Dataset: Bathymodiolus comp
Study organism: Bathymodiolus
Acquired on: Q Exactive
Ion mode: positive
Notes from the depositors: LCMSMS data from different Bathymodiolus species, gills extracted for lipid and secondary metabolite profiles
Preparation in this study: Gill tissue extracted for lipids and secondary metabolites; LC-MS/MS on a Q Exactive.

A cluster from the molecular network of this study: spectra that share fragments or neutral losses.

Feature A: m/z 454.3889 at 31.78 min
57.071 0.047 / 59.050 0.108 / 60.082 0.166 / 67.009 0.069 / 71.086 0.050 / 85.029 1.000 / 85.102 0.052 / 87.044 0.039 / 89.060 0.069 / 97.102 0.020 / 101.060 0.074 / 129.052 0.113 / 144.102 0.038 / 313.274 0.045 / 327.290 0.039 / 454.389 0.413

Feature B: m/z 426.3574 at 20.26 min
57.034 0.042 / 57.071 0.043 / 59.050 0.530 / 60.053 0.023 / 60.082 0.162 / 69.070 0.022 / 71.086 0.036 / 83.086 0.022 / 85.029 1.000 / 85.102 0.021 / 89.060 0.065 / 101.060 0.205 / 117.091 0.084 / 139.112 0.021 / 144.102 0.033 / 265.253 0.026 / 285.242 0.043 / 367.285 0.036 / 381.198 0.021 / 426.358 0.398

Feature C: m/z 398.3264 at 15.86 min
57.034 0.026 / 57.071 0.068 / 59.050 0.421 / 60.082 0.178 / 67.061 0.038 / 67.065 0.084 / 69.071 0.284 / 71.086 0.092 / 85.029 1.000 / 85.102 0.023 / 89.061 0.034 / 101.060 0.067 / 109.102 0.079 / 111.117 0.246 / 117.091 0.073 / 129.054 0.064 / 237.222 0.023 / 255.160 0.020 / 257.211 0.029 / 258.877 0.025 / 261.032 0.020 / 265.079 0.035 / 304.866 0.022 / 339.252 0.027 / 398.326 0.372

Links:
A - B: 28.031 (+C2H4)
B - C: 28.031 (+C2H4)

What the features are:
B: Peaks explained: 85.029 C4H5O2+, 59.050 C3H7O+. acylcarnitine; CAR 18:1; C25H47NO4; [M+H]+. Double-bond position and branching are not determined.
A: CAR 20:1, C27H51NO4, [M+H]+; acylcarnitine by its class-specific fragments.
C: Main product ions: 111.117 C8H15+, 85.029 C4H5O2+, 71.086 C5H11+, 69.071 C5H9+, 60.082 C3H10N+, 59.050 C3H7O+. CAR 16:1, C23H43NO4, [M+H]+; acylcarnitine by its class-specific fragments. The chain is known only by its carbons and double bonds.
